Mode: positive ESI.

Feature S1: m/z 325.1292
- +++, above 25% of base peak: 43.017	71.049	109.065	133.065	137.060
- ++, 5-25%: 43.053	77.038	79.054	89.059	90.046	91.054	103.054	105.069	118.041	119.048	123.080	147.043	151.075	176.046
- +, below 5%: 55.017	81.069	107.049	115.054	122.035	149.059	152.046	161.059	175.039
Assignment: C16H21O7+; most likely C16H20O7 as [M+H]+. No structure assigned. Estimated probability 0.98. RT 2.1 min.

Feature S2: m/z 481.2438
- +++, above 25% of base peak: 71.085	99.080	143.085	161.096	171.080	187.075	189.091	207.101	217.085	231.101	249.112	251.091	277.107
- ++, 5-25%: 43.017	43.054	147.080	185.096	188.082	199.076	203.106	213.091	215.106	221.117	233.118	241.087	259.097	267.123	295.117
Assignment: Fragments: 277.107 C15H17O5+, 231.101 C14H15O3+. C25H37O9+; most likely C25H36O9 as [M+H]+. No structure assigned. Class: Prenol lipids. Estimated probability 0.92. RT 2.1 min.

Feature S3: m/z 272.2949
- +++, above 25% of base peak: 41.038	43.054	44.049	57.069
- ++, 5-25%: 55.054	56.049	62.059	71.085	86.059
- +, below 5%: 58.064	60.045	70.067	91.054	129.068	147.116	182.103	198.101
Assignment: Fragments: 44.049 C2H6N+, 43.054 C3H7+. C17H38NO+; most likely C17H37NO as [M+H]+. No structure assigned. Estimated probability 0.90. RT 1.7 min.
Candidates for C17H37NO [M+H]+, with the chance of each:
  10% CCCCCCCCCCCCCC(C)NCCO (in silico)
  90% other

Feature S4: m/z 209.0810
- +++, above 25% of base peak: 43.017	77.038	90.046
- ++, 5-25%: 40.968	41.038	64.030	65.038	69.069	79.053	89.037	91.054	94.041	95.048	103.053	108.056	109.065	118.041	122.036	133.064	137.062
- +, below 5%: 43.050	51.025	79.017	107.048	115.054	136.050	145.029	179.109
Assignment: Ion formula C11H13O4+; adduct and structure open. Estimated probability 0.99. RT 2.0 min.

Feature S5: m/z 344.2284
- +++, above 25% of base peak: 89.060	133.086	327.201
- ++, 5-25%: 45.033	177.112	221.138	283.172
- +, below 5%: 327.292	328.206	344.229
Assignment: Best structure, with high confidence: heptaethylene glycol, OCCOCCOCCOCCOCCOCCOCCO (C14H30O8, [M+NH4]+). Class: Organooxygen compounds. Estimated probability 0.97. RT 1.1 min.
Candidates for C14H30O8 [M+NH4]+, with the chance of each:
  97% heptaethylene glycol, OCCOCCOCCOCCOCCOCCOCCO
  3% other

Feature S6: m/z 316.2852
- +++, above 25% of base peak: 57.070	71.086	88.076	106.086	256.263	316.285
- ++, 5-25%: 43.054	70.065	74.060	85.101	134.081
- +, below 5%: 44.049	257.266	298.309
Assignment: Fragments: 256.263 C16H34NO+, 106.086 C4H12NO2+. C18H38NO3+; most likely C18H37NO3 as [M+H]+. No structure assigned. Estimated probability 0.70. RT 1.7 min.
Candidates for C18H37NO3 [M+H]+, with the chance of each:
  25% N,N-bis(2-hydroxyethyl)tetradecanamide, CCCCCCCCCCCCCC(=O)N(CCO)CCO
  75% other

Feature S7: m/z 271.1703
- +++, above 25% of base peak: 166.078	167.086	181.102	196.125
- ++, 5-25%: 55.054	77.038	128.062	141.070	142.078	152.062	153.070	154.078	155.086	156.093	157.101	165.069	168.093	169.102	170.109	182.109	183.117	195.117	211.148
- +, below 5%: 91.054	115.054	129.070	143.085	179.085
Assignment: Fragments: 181.102 C14H13+, 167.086 C13H11+. Tentative composition C18H23O2+. Estimated probability 0.81. RT 1.9 min.

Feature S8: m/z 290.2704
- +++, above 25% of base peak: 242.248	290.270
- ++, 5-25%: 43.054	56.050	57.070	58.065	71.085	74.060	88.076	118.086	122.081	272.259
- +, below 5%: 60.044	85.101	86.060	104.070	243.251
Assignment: Fragments: 242.248 C15H32NO+, 74.060 C3H8NO+. C16H36NO3+; most likely C16H35NO3 as [M+H]+. No structure assigned. Class: Organonitrogen compounds. Estimated probability 0.90. RT 1.7 min.
Candidates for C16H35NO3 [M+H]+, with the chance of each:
  49% N,N-bis(2-hydroxyethyl)dodecan-1-amine oxide, CCCCCCCCCCCC[N+]([O-])(CCO)CCO
  51% other

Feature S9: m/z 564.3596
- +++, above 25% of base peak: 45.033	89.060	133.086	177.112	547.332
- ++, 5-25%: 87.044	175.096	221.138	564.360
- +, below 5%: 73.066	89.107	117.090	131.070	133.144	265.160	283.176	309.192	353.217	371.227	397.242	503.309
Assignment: Losses: H3N (ammonia) to 547.332. [M+NH4]+ of C24H50O13. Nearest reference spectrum dodecaethylene glycol, OCCOCCOCCOCCOCCOCCOCCOCCOCCOCCOCCOCCO; the fit is partial, so an isomer is as likely. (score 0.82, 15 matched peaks). RT 1.4 min.

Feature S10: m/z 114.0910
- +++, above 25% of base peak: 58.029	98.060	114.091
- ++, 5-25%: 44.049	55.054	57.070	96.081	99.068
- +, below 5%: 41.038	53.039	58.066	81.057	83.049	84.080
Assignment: Assigned ions: 98.060 C5H8NO+, 58.029 C2H4NO+. Ion formula C6H12NO+; adduct and structure open. Estimated probability 1.00. RT 0.9 min.

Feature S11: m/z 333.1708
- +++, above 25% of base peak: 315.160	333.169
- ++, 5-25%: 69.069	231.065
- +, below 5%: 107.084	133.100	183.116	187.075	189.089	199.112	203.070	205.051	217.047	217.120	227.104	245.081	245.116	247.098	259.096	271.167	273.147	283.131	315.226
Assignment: Tentative composition C19H25O5+. Estimated probability 0.57. RT 2.2 min.

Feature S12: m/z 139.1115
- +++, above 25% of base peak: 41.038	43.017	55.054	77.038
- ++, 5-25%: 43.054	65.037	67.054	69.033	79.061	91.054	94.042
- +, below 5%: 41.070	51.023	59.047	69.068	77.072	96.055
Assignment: Assigned ions: 77.038 C6H5+, 55.054 C4H7+, 41.038 C3H5+. C9H15O+; most likely C9H14O as [M+H]+. No structure assigned. Estimated probability 0.93. RT 1.8 min.

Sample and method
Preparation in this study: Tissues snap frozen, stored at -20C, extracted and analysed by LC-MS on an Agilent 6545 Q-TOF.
Material: nortrilobolide
Run type: standard
Data set: Thapsia Chemical Defense
